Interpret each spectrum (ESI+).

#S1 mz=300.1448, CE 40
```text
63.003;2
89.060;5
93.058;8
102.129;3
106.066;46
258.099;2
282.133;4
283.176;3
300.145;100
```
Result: Ion C14H22NO6+; neutral C14H21NO6, RDBE 5; structure open. Observed at 12.7 min.
Peaks: m/z 89.060 C4H9O2+; m/z 93.058 C6H7N+•; m/z 102.129 C6H16N+; m/z 106.066 C7H8N+; m/z 258.099 C11H16NO6+; m/z 300.145 C14H22NO6+ precursor

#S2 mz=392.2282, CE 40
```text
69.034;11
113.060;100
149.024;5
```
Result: Likely formula C18H30O8 ([M+NH4]+, ion C18H34NO8+). Observed at 12.7 min.
Chance of each structure for C18H30O8 [M+NH4]+: C=C(C)C(=O)OCCOCCOCCOCCOCCOC(=O)C(=C)C 0.53; other 0.47
Peaks: m/z 69.034 C4H5O+; m/z 113.060 C6H9O2+; m/z 149.024 C8H5O3+

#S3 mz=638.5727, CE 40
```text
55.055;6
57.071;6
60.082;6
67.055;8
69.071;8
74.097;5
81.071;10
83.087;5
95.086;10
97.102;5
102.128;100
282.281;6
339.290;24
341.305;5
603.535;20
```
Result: Composition C39H76NO5+; not identified further. Likely class: Glycerolipids. Observed at 12.7 min.
Peaks: m/z 55.055 C4H7+; m/z 57.071 C4H9+; m/z 67.055 C5H7+; m/z 69.071 C5H9+; m/z 81.071 C6H9+; m/z 83.087 C6H11+; m/z 95.086 C7H11+; m/z 97.102 C7H13+; m/z 282.281 C18H36NO+

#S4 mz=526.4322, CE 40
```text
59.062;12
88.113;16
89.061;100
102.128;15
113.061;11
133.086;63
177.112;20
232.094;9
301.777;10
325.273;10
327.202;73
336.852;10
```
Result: Likely formula C27H56O8 ([M+NH4]+, ion C27H60NO8+). Likely class: Organooxygen compounds. Observed at 12.7 min.
Chance of each structure for C27H56O8 [M+NH4]+: CCCCCCCCCCCCCOCCOCCOCCOCCOCCOCCOCCO 0.19; CCCCCCCCCCCC(C)OCCOCCOCCOCCOCCOCCOCCO (in silico) 0.10; other 0.71
Peaks: m/z 113.061 C6H9O2+

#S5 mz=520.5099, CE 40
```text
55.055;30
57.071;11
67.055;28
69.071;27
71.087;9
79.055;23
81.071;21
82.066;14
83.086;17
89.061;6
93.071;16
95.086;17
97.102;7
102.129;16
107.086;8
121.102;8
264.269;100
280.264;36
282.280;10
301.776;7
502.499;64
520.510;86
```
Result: Fragments are those of a ceramide. Mass fits Cer 18:1;O2/16:0, C34H67NO3, as [M+H-H2O]+. Double-bond positions are not determined. Observed at 12.7 min.
Peaks: m/z 55.055 C4H7+; m/z 57.071 C4H9+; m/z 67.055 C5H7+; m/z 69.071 C5H9+; m/z 71.087 C5H11+; m/z 79.055 C6H7+; m/z 81.071 C6H9+; m/z 82.066 C5H8N+; m/z 83.086 C6H11+; m/z 93.071 C7H9+; m/z 95.086 C7H11+; m/z 97.102 C7H13+; m/z 102.129 C6H16N+; m/z 107.086 C8H11+; m/z 121.102 C9H13+; m/z 520.510 C34H66NO2+ precursor

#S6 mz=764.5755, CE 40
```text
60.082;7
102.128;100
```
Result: No annotation. Observed at 12.7 min.

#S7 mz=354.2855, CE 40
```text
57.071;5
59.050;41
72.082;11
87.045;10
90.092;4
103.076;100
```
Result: Likely formula C17H36O6 ([M+NH4]+, ion C17H40NO6+). Likely class: Organooxygen compounds. Observed at 12.7 min.
Chance of each structure for C17H36O6 [M+NH4]+: CCCCOCCOCCOCOCCOCCOCCCC 0.24; other 0.76
Peaks: m/z 57.071 C4H9+; m/z 59.050 C3H7O+; m/z 87.045 C4H7O2+; m/z 103.076 C5H11O2+

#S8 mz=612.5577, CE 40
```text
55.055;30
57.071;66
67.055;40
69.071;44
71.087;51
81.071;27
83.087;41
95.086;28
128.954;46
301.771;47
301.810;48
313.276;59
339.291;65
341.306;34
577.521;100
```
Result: Lipid: DG 34:1 (C37H70O5, [M+NH4]+). Observed at 12.8 min.
Peaks: m/z 55.055 C4H7+; m/z 57.071 C4H9+; m/z 67.055 C5H7+; m/z 69.071 C5H9+; m/z 71.087 C5H11+; m/z 81.071 C6H9+; m/z 83.087 C6H11+; m/z 95.086 C7H11+; m/z 313.276 C19H37O3+; m/z 339.291 C21H39O3+; m/z 577.521 C37H69O4+

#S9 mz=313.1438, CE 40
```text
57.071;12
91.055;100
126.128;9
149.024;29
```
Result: Benzyl butyl phthalate, CCCCOC(=O)c1ccccc1C(=O)OCc1ccccc1 or a close isomer (C19H20O4, [M+H]+). Likely class: Benzene and substituted derivatives. Observed at 12.8 min.
Chance of each structure for C19H20O4 [M+H]+: Benzyl butyl phthalate, CCCCOC(=O)c1ccccc1C(=O)OCc1ccccc1 0.47; other 0.53
Peaks: m/z 57.071 C4H9+; m/z 91.055 C7H7+; m/z 149.024 C8H5O3+

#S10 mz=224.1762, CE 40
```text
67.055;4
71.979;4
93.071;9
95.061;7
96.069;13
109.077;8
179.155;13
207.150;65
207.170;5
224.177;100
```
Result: Composition C12H22N3O+; not identified further. Observed at 12.8 min.
Peaks: m/z 67.055 C5H7+; m/z 93.071 C7H9+; m/z 95.061 C5H7N2+; m/z 109.077 C6H9N2+; m/z 179.155 C11H19N2+; m/z 207.150 C12H19N2O+; m/z 224.177 C12H22N3O+ precursor

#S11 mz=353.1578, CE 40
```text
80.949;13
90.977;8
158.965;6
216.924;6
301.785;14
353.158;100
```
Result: Unknown. Observed at 12.8 min.

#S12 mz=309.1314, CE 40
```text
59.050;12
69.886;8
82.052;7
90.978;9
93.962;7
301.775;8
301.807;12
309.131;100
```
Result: Not annotated. Observed at 12.8 min.

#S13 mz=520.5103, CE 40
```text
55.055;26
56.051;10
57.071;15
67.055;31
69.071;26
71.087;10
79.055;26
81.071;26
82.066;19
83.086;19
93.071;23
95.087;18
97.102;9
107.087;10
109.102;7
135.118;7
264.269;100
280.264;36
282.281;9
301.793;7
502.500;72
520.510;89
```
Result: Fragments are those of a ceramide. Mass fits Cer 18:1;O2/16:0, C34H67NO3, as [M+H-H2O]+. Observed at 12.8 min.
Peaks: m/z 55.055 C4H7+; m/z 56.051 C3H6N+; m/z 57.071 C4H9+; m/z 67.055 C5H7+; m/z 69.071 C5H9+; m/z 71.087 C5H11+; m/z 79.055 C6H7+; m/z 81.071 C6H9+; m/z 82.066 C5H8N+; m/z 83.086 C6H11+; m/z 93.071 C7H9+; m/z 95.087 C7H11+; m/z 97.102 C7H13+; m/z 107.087 C8H11+; m/z 109.102 C8H13+; m/z 135.118 C10H15+; m/z 282.281 C18H36NO+; m/z 502.500 C34H64NO+; m/z 520.510 C34H66NO2+ precursor

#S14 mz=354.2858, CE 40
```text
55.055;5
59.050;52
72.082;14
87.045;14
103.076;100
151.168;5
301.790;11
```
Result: Likely formula C17H36O6 ([M+NH4]+, ion C17H40NO6+). Likely class: Organooxygen compounds. Observed at 12.8 min.
Chance of each structure for C17H36O6 [M+NH4]+: CCCCOCCOCCOCOCCOCCOCCCC 0.24; other 0.76
Peaks: m/z 55.055 C4H7+; m/z 59.050 C3H7O+; m/z 87.045 C4H7O2+; m/z 103.076 C5H11O2+

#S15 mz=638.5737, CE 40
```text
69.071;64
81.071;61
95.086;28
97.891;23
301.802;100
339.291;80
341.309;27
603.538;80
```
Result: Level 3: DG 18:1_18:1 | C39H72O5 | [M+NH4]+. Observed at 12.8 min.
Peaks: m/z 69.071 C5H9+; m/z 81.071 C6H9+; m/z 95.086 C7H11+; m/z 339.291 C21H39O3+; m/z 603.538 C39H71O4+

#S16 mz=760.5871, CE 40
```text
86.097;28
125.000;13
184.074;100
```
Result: phosphatidylcholine; PC 34:1; C42H82NO8P; [M+H]+. Observed at 12.8 min.
Peaks: m/z 86.097 C5H12N+; m/z 125.000 C2H6O4P+; m/z 184.074 C5H15NO4P+

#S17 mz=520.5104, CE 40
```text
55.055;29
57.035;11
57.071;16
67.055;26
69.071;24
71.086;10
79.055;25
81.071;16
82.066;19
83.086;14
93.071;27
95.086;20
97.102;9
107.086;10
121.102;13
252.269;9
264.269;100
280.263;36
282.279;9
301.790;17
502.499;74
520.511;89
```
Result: Fragments are those of a ceramide. Mass fits Cer 18:1;O2/16:0, C34H67NO3, as [M+H-H2O]+. Observed at 12.9 min.
Peaks: m/z 55.055 C4H7+; m/z 57.035 C3H5O+; m/z 57.071 C4H9+; m/z 67.055 C5H7+; m/z 69.071 C5H9+; m/z 71.086 C5H11+; m/z 79.055 C6H7+; m/z 81.071 C6H9+; m/z 82.066 C5H8N+; m/z 83.086 C6H11+; m/z 93.071 C7H9+; m/z 95.086 C7H11+; m/z 97.102 C7H13+; m/z 107.086 C8H11+; m/z 121.102 C9H13+; m/z 520.511 C34H66NO2+ precursor

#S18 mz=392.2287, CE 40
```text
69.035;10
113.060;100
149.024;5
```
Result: Likely formula C18H30O8 ([M+NH4]+, ion C18H34NO8+). Observed at 12.9 min.
Chance of each structure for C18H30O8 [M+NH4]+: C=C(C)C(=O)OCCOCCOCCOCCOCCOC(=O)C(=C)C 0.53; other 0.47
Peaks: m/z 69.035 C4H5O+; m/z 113.060 C6H9O2+; m/z 149.024 C8H5O3+

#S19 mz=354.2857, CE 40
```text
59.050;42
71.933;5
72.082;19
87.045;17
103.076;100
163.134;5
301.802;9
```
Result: Likely formula C17H36O6 ([M+NH4]+, ion C17H40NO6+). Likely class: Organooxygen compounds. Observed at 12.9 min.
Chance of each structure for C17H36O6 [M+NH4]+: CCCCOCCOCCOCOCCOCCOCCCC 0.24; other 0.76
Peaks: m/z 59.050 C3H7O+; m/z 87.045 C4H7O2+; m/z 103.076 C5H11O2+; m/z 163.134 C8H19O3+

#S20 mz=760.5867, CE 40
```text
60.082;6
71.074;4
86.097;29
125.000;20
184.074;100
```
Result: Lipid: PC 34:1 (C42H82NO8P, [M+H]+). Observed at 12.9 min.
Peaks: m/z 60.082 C3H10N+; m/z 86.097 C5H12N+; m/z 125.000 C2H6O4P+; m/z 184.074 C5H15NO4P+

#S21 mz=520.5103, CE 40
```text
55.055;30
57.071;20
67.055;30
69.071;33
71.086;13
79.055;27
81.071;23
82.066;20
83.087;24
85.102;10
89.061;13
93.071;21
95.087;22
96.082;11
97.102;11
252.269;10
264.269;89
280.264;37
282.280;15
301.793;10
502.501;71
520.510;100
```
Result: Level 3: Cer 18:1;O2/16:0 | C34H67NO3 | [M+H-H2O]+. Observed at 12.9 min.
Peaks: m/z 55.055 C4H7+; m/z 57.071 C4H9+; m/z 67.055 C5H7+; m/z 69.071 C5H9+; m/z 71.086 C5H11+; m/z 79.055 C6H7+; m/z 81.071 C6H9+; m/z 82.066 C5H8N+; m/z 83.087 C6H11+; m/z 85.102 C6H13+; m/z 93.071 C7H9+; m/z 95.087 C7H11+; m/z 96.082 C6H10N+; m/z 97.102 C7H13+; m/z 252.269 C17H34N+; m/z 282.280 C18H36NO+; m/z 502.501 C34H64NO+; m/z 520.510 C34H66NO2+ precursor

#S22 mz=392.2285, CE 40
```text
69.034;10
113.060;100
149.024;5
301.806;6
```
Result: Likely formula C18H30O8 ([M+NH4]+, ion C18H34NO8+). Observed at 13.0 min.
Chance of each structure for C18H30O8 [M+NH4]+: C=C(C)C(=O)OCCOCCOCCOCCOCCOC(=O)C(=C)C 0.53; other 0.47
Peaks: m/z 69.034 C4H5O+; m/z 113.060 C6H9O2+; m/z 149.024 C8H5O3+

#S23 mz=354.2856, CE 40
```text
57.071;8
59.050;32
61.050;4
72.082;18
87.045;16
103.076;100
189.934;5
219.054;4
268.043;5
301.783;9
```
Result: Likely formula C17H36O6 ([M+NH4]+, ion C17H40NO6+). Likely class: Organooxygen compounds. Observed at 13.0 min.
Chance of each structure for C17H36O6 [M+NH4]+: CCCCOCCOCCOCOCCOCCOCCCC 0.24; other 0.76
Peaks: m/z 57.071 C4H9+; m/z 59.050 C3H7O+; m/z 87.045 C4H7O2+; m/z 103.076 C5H11O2+

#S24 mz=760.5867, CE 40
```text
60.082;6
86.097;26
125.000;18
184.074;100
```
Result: phosphatidylcholine; PC 34:1; C42H82NO8P; [M+H]+. Observed at 13.0 min.
Peaks: m/z 60.082 C3H10N+; m/z 86.097 C5H12N+; m/z 125.000 C2H6O4P+; m/z 184.074 C5H15NO4P+

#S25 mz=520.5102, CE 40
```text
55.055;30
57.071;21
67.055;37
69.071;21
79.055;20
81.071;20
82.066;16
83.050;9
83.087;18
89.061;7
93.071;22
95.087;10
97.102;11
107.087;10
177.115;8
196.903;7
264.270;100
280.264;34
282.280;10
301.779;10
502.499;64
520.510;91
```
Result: Head-group and chain ions give ceramide: Cer 18:1;O2/16:0, C34H67NO3, [M+H-H2O]+. Double-bond positions are not determined. Observed at 13.0 min.
Peaks: m/z 55.055 C4H7+; m/z 57.071 C4H9+; m/z 67.055 C5H7+; m/z 69.071 C5H9+; m/z 79.055 C6H7+; m/z 81.071 C6H9+; m/z 82.066 C5H8N+; m/z 83.050 C5H7O+; m/z 83.087 C6H11+; m/z 93.071 C7H9+; m/z 95.087 C7H11+; m/z 97.102 C7H13+; m/z 107.087 C8H11+; m/z 264.270 C18H34N+; m/z 520.510 C34H66NO2+ precursor

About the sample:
Source: Homo sapiens
Mass spectrometer: Thermo Q Exactive HF hybrid Orbitrap
Time: 4 days
Material: A549 cells
Treatment: mock infection (DMEM only)
Strain: A549
Title: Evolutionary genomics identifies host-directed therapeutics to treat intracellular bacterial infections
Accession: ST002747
